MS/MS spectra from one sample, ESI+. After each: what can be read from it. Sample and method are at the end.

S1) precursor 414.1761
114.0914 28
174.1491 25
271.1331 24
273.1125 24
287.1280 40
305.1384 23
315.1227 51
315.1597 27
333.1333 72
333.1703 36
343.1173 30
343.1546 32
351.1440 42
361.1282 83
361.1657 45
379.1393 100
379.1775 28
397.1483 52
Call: The ion is C19H28NO9+. Eluted at 4.6 min.
Annotated peaks: 174.1491 C9H20NO2+; 271.1331 C17H19O3+ loss of C2H9NO6; 273.1125 C16H17O4+ loss of C3H11NO5; 287.1280 C17H19O4+ loss of C2H9NO5; 305.1384 C17H21O5+ loss of C2H7NO4; 315.1227 C18H19O5+ loss of CH9NO4; 333.1333 C18H21O6+ loss of CH7NO3; 343.1173 C19H19O6+ loss of H9NO3; 351.1440 C18H23O7+ loss of CH5NO2; 361.1282 C19H21O7+ loss of 2 H2O + NH3; 379.1393 C19H23O8+ loss of H2O + NH3

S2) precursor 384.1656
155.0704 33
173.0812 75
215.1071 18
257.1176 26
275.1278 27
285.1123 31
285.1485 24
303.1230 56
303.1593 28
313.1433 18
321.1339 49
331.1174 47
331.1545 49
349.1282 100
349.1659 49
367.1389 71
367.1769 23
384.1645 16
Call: C18H26NO8+; most likely C18H22O8 as [M+NH4]+. No structure assigned. Eluted at 4.6 min.
Annotated peaks: 155.0704 C8H11O3+; 173.0812 C8H13O4+; 215.1071 C14H15O2+ loss of C4H11NO6; 257.1176 C16H17O3+ loss of C2H9NO5; 275.1278 C16H19O4+ loss of C2H7NO4; 285.1123 C17H17O4+ loss of CH9NO4; 303.1230 C17H19O5+ loss of CH7NO3; 321.1339 C17H21O6+ loss of CH5NO2; 331.1174 C18H19O6+ loss of 2 H2O + NH3; 349.1282 C18H21O7+ loss of H2O + NH3; 367.1389 C18H23O8+ loss of NH3; 384.1645 C18H26NO8+ precursor

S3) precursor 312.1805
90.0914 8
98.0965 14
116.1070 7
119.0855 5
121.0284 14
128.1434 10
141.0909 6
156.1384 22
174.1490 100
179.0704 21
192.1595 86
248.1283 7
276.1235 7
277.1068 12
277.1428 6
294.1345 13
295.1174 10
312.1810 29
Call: The ion is C16H26NO5+. Class: Benzene and substituted derivatives. Eluted at 4.6 min.
Annotated peaks: 90.0914 C4H12NO+; 98.0965 C6H12N+; 116.1070 C6H14NO+ loss of C10H12O4; 119.0855 C9H11+ loss of C7H15NO5; 121.0284 C7H5O2+ loss of C9H21NO3; 128.1434 C8H18N+ loss of C8H8O5; 141.0909 C8H13O2+ loss of C8H13NO3; 156.1384 C9H18NO+ loss of C7H8O4; 174.1490 C9H20NO2+ loss of C7H6O3; 179.0704 C10H11O3+ loss of C6H15NO2; 192.1595 C9H22NO3+ loss of C7H4O2; 248.1283 C14H18NO3+ loss of C2H8O2; 277.1428 C16H21O4+ loss of H2O + NH3; 312.1810 C16H26NO5+ precursor

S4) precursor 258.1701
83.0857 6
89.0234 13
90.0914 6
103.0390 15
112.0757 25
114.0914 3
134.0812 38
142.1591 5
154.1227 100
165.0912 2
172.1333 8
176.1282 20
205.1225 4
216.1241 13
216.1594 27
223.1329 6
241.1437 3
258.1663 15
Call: Tentative composition C13H24NO4+. Another ion of the same compound would help confirm this. Eluted at 4.6 min.
Annotated peaks: 83.0857 C6H11+ loss of C7H13NO4; 89.0234 C3H5O3+ loss of C10H19NO; 103.0390 C4H7O3+ loss of C9H17NO; 154.1227 C9H16NO+ loss of C4H8O3; 172.1333 C9H18NO2+ loss of C4H6O2; 176.1282 C8H18NO3+ loss of C5H6O; 205.1225 C13H17O2+ loss of 2 H2O + NH3; 216.1241 C10H18NO4+ loss of C3H6; 216.1594 C11H22NO3+ loss of C2H2O; 223.1329 C13H19O3+ loss of H2O + NH3

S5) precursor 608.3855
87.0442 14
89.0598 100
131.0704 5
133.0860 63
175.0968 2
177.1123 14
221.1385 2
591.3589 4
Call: Level 3: C26H54O14 | [M+NH4]+ | HO-PEG13-OH or isomer | OCCOCCOCCOCCOCCOCCOCCOCCOCCOCCOCCOCCOCCO. Eluted at 4.7 min.
Annotated peaks: 87.0442 C4H7O2+; 89.0598 C4H9O2+; 133.0860 C6H13O3+; 177.1123 C8H17O4+; 221.1385 C10H21O5+

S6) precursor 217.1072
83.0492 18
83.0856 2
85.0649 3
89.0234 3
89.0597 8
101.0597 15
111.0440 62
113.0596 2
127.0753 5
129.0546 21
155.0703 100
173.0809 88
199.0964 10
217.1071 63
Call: The ion is C10H17O5+. Eluted at 4.7 min.
Annotated peaks: 83.0492 C5H7O+ loss of C5H10O4; 89.0597 C4H9O2+ loss of C6H8O3; 101.0597 C5H9O2+ loss of C5H8O3; 111.0440 C6H7O2+ loss of C4H10O3; 127.0753 C7H11O2+ loss of C3H6O3; 129.0546 C6H9O3+ loss of C4H8O2; 155.0703 C8H11O3+ loss of C2H6O2; 173.0809 C8H13O4+ loss of C2H4O; 199.0964 C10H15O4+ loss of H2O; 217.1071 C10H17O5+ precursor

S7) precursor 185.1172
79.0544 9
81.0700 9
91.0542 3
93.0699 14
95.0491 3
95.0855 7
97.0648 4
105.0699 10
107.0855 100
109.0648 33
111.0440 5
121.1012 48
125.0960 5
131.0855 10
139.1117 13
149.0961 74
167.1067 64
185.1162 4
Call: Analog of Loliolide (CC1(C)CC(O)CC2(C)OC(=O)C=C12); mass difference -12.0000, -C. Formula C10H16O3, [M+H]+. The formula is firmer than the structure. Eluted at 4.7 min.
Annotated peaks: 79.0544 C6H7+ loss of C4H10O3; 81.0700 C6H9+ loss of C4H8O3; 91.0542 C7H7+ loss of C3H10O3; 93.0699 C7H9+ loss of C3H8O3; 95.0491 C6H7O+ loss of C4H10O2; 95.0855 C7H11+ loss of C3H6O3; 97.0648 C6H9O+ loss of C4H8O2; 105.0699 C8H9+ loss of C2H8O3; 107.0855 C8H11+ loss of C2H6O3; 109.0648 C7H9O+ loss of C3H8O2; 111.0440 C6H7O2+ loss of C4H10O; 121.1012 C9H13+ loss of CH2O2 + H2O; 125.0960 C8H13O+ loss of C2H4O2; 131.0855 C10H11+ loss of 3 H2O; 139.1117 C9H15O+ loss of CH2O2; 149.0961 C10H13O+ loss of 2 H2O; 167.1067 C10H15O2+ loss of H2O; 185.1162 C10H17O3+ precursor

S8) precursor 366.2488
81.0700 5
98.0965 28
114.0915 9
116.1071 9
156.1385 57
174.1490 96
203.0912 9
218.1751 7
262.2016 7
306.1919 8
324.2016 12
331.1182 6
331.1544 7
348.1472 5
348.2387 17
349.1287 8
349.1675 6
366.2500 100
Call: Tentative composition C17H36NO7+. Eluted at 4.7 min.
Annotated peaks: 81.0700 C6H9+; 98.0965 C6H12N+; 114.0915 C6H12NO+; 116.1071 C6H14NO+; 156.1385 C9H18NO+; 174.1490 C9H20NO2+ loss of C8H16O5; 218.1751 C11H24NO3+ loss of C6H12O4; 262.2016 C13H28NO4+ loss of C4H8O3; 306.1919 C14H28NO6+ loss of C3H8O; 324.2016 C14H30NO7+ loss of C3H6; 348.2387 C17H34NO6+ loss of H2O; 366.2500 C17H36NO7+ precursor

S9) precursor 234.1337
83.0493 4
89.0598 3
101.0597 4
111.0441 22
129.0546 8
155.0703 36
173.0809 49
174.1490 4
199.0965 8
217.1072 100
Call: The ion is C10H20NO5+. Eluted at 4.7 min.
Annotated peaks: 83.0493 C5H7O+ loss of C5H13NO4; 111.0441 C6H7O2+ loss of C4H13NO3; 129.0546 C6H9O3+ loss of C4H11NO2; 155.0703 C8H11O3+ loss of C2H9NO2; 173.0809 C8H13O4+ loss of C2H7NO; 199.0965 C10H15O4+ loss of H2O + NH3; 217.1072 C10H17O5+ loss of NH3

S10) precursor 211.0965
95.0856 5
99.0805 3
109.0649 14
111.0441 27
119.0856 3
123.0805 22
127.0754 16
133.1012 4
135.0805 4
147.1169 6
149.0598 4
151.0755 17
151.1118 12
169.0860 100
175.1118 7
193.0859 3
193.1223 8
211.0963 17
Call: C11H15O4+; most likely C11H14O4 as [M+H]+. No structure assigned. Eluted at 4.7 min.
Annotated peaks: 95.0856 C7H11+ loss of C4H4O4; 109.0649 C7H9O+ loss of C4H6O3; 111.0441 C6H7O2+ loss of C5H8O2; 123.0805 C8H11O+ loss of C3H4O3; 127.0754 C7H11O2+ loss of C4H4O2; 133.1012 C10H13+ loss of CH2O4; 135.0805 C9H11O+ loss of C2H4O3; 151.0755 C9H11O2+ loss of C2H4O2; 169.0860 C9H13O3+ loss of C2H2O; 211.0963 C11H15O4+ precursor

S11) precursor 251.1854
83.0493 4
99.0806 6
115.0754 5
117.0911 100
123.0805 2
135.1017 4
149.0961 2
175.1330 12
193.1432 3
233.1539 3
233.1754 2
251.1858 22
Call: C12H27O5+; most likely C12H26O5 as [M+H]+. No structure assigned. Class: Organooxygen compounds. Eluted at 4.7 min.
Ranked candidates for C12H26O5 [M+H]+: CC(O)COCC(C)OC(C)COCC(C)O: 0.29; Tetrapropylene glycol, CC(O)COC(C)COC(C)COC(C)CO: 0.18; CC(O)COC(C)COCC(C)OCC(C)O: 0.17; 1-[2-[2-(2-hydroxypropoxy)propoxy]propoxy]propan-2-ol, CC(O)COCC(C)OCC(C)OCC(C)O: 0.09; 3-[3-[3-(3-hydroxypropoxy)propoxy]propoxy]propan-1-ol, OCCCOCCCOCCCOCCCO: 0.09; other: 0.18
Annotated peaks: 99.0806 C6H11O+ loss of C6H16O4; 115.0754 C6H11O2+ loss of C6H16O3; 117.0911 C6H13O2+ loss of C6H14O3; 175.1330 C9H19O3+ loss of C3H8O2; 251.1858 C12H27O5+ precursor

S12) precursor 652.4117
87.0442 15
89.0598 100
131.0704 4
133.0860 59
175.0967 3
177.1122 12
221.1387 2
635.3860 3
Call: Formula C28H58O15, ion [M+NH4]+. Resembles HO-PEG14-OH (OCCOCCOCCOCCOCCOCCOCCOCCOCCOCCOCCOCCOCCOCCO) but not peak for peak; possibly an isomer. Eluted at 4.7 min.
Annotated peaks: 87.0442 C4H7O2+; 89.0598 C4H9O2+; 131.0704 C6H11O3+; 133.0860 C6H13O3+; 175.0967 C8H15O4+; 177.1122 C8H17O4+; 221.1387 C10H21O5+; 635.3860 C28H59O15+ loss of NH3

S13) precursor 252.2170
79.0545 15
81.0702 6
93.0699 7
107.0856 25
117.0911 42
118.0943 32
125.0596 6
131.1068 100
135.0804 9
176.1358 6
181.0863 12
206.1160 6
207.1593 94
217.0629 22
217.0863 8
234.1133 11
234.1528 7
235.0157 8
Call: C12H30NO4+; most likely C12H26O4 as [M+NH4]+. No structure assigned. Class: Organooxygen compounds. Eluted at 4.8 min.
Annotated peaks: 79.0545 C6H7+ loss of C6H23NO4; 81.0702 C6H9+ loss of C6H21NO4; 93.0699 C7H9+ loss of C5H21NO4; 107.0856 C8H11+ loss of C4H19NO4; 117.0911 C6H13O2+ loss of C6H17NO2; 131.1068 C7H15O2+ loss of C5H15NO2; 207.1593 C10H23O4+ loss of C2H7N

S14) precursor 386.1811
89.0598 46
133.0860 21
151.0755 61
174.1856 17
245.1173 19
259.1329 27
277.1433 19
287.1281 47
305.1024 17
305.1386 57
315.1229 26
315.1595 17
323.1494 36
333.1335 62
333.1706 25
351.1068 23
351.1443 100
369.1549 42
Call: The ion is C18H28NO8+. Eluted at 4.8 min.
Annotated peaks: 89.0598 C4H9O2+; 133.0860 C6H13O3+; 151.0755 C9H11O2+; 174.1856 C10H24NO+; 245.1173 C15H17O3+ loss of C3H11NO5; 259.1329 C16H19O3+ loss of C2H9NO5; 277.1433 C16H21O4+ loss of C2H7NO4; 287.1281 C17H19O4+ loss of CH9NO4; 305.1024 C16H17O6+ loss of C2H11NO2; 305.1386 C17H21O5+ loss of CH7NO3; 315.1229 C18H19O5+ loss of H9NO3; 323.1494 C17H23O6+ loss of CH5NO2; 333.1335 C18H21O6+ loss of 2 H2O + NH3; 351.1443 C18H23O7+ loss of H2O + NH3; 369.1549 C18H25O8+ loss of NH3

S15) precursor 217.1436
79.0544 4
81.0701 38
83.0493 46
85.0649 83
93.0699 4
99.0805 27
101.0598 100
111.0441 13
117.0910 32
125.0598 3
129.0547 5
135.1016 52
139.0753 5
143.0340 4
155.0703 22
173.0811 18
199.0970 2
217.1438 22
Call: The ion is C11H21O4+. Eluted at 4.8 min.
Annotated peaks: 79.0544 C6H7+ loss of C5H14O4; 81.0701 C6H9+ loss of C5H12O4; 83.0493 C5H7O+ loss of C6H14O3; 85.0649 C5H9O+ loss of C6H12O3; 99.0805 C6H11O+ loss of C5H10O3; 101.0598 C5H9O2+ loss of C6H12O2; 111.0441 C6H7O2+ loss of C5H14O2; 117.0910 C6H13O2+ loss of C5H8O2; 129.0547 C6H9O3+ loss of C5H12O; 135.1016 C6H15O3+ loss of C5H6O; 139.0753 C8H11O2+ loss of C3H10O2; 155.0703 C8H11O3+ loss of C3H10O; 173.0811 C8H13O4+ loss of C3H8; 217.1438 C11H21O4+ precursor

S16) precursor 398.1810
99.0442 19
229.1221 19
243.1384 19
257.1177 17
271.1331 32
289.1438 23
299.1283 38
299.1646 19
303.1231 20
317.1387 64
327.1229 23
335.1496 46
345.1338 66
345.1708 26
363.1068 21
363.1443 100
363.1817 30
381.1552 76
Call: The ion is C19H28NO8+. Eluted at 4.8 min.
Annotated peaks: 99.0442 C5H7O2+; 229.1221 C15H17O2+ loss of C4H11NO6; 243.1384 C16H19O2+ loss of C3H9NO6; 257.1177 C16H17O3+ loss of C3H11NO5; 271.1331 C17H19O3+ loss of C2H9NO5; 289.1438 C17H21O4+ loss of C2H7NO4; 299.1283 C18H19O4+ loss of CH9NO4; 303.1231 C17H19O5+ loss of C2H9NO3; 317.1387 C18H21O5+ loss of CH7NO3; 327.1229 C19H19O5+ loss of H9NO3; 335.1496 C18H23O6+ loss of CH5NO2; 345.1338 C19H21O6+ loss of 2 H2O + NH3; 363.1443 C19H23O7+ loss of H2O + NH3; 381.1552 C19H25O8+ loss of NH3

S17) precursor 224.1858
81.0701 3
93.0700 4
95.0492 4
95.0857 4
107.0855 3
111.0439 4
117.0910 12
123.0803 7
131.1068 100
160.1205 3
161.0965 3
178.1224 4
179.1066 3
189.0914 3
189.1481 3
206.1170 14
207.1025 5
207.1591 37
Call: C10H26NO4+; most likely C10H22O4 as [M+NH4]+. No structure assigned. Class: Organooxygen compounds. Eluted at 4.8 min.
Ranked candidates for C10H22O4 [M+NH4]+: COCC(C)OCC(C)OCC(C)O: 0.19; 1-[1-(2-methoxypropoxy)propan-2-yloxy]propan-2-ol, COC(C)COCC(C)OCC(C)O: 0.05; 3-[3-(3-methoxypropoxy)propoxy]propan-1-ol, COCCCOCCCOCCCO: 0.04; 1-[2-(2-methoxypropoxy)propoxy]propan-2-ol, COC(C)COC(C)COCC(C)O: 0.04; other: 0.68
Annotated peaks: 93.0700 C7H9+ loss of C3H17NO4; 95.0857 C7H11+ loss of C3H15NO4; 117.0910 C6H13O2+ loss of C4H13NO2; 123.0803 C8H11O+ loss of C2H15NO3; 131.1068 C7H15O2+ loss of C3H11NO2; 207.1591 C10H23O4+ loss of NH3

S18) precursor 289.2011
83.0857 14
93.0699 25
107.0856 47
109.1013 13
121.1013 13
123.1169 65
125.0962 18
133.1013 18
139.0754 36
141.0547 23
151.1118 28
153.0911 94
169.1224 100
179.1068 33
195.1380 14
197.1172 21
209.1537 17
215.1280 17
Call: C15H29O5+; most likely C15H28O5 as [M+H]+. No structure assigned. Eluted at 4.8 min.
Annotated peaks: 83.0857 C6H11+; 93.0699 C7H9+ loss of C8H20O5; 107.0856 C8H11+ loss of C7H18O5; 109.1013 C8H13+ loss of C7H16O5; 121.1013 C9H13+ loss of C6H16O5; 123.1169 C9H15+ loss of C6H14O5; 125.0962 C8H13O+ loss of C7H16O4; 133.1013 C10H13+ loss of C5H16O5; 139.0754 C8H11O2+ loss of C7H18O3; 141.0547 C7H9O3+ loss of C8H20O2; 151.1118 C10H15O+ loss of C5H14O4; 153.0911 C9H13O2+ loss of C6H16O3; 169.1224 C10H17O2+ loss of C5H12O3; 195.1380 C12H19O2+ loss of C3H10O3; 209.1537 C13H21O2+ loss of C2H8O3; 215.1280 C11H19O4+ loss of C4H10O

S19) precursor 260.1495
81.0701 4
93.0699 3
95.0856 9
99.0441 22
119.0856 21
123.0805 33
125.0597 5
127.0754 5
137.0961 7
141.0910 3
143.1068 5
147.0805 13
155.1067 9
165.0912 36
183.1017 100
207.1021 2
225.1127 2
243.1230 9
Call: The ion is C12H22NO5+. Eluted at 4.9 min.
Annotated peaks: 81.0701 C6H9+ loss of C6H13NO5; 95.0856 C7H11+ loss of C5H11NO5; 99.0441 C5H7O2+ loss of C7H15NO3; 119.0856 C9H11+ loss of C3H11NO5; 123.0805 C8H11O+ loss of C4H11NO4; 125.0597 C7H9O2+ loss of C5H13NO3; 127.0754 C7H11O2+ loss of C5H11NO3; 137.0961 C9H13O+ loss of C3H9NO4; 143.1068 C8H15O2+ loss of C4H7NO3; 147.0805 C10H11O+ loss of C2H11NO4; 155.1067 C9H15O2+ loss of C3H7NO3; 165.0912 C10H13O2+ loss of C2H9NO3; 183.1017 C10H15O3+ loss of C2H7NO2; 243.1230 C12H19O5+ loss of NH3

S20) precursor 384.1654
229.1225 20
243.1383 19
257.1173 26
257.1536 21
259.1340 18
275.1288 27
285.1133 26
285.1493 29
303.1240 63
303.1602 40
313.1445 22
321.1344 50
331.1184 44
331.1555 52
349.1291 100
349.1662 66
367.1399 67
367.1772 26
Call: C18H26NO8+; most likely C18H22O8 as [M+NH4]+. No structure assigned. Eluted at 4.9 min.
Annotated peaks: 229.1225 C15H17O2+ loss of C3H9NO6; 243.1383 C16H19O2+ loss of C2H7NO6; 257.1173 C16H17O3+ loss of C2H9NO5; 257.1536 C17H21O2+ loss of CH5NO6; 259.1340 C16H19O3+ loss of C2H7NO5; 275.1288 C16H19O4+ loss of C2H7NO4; 285.1133 C17H17O4+ loss of CH9NO4; 321.1344 C17H21O6+ loss of CH5NO2; 331.1184 C18H19O6+ loss of 2 H2O + NH3; 349.1291 C18H21O7+ loss of H2O + NH3; 367.1399 C18H23O8+ loss of NH3

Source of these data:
Source given for the study: environmental samples
MS platform: Q Exactive
Study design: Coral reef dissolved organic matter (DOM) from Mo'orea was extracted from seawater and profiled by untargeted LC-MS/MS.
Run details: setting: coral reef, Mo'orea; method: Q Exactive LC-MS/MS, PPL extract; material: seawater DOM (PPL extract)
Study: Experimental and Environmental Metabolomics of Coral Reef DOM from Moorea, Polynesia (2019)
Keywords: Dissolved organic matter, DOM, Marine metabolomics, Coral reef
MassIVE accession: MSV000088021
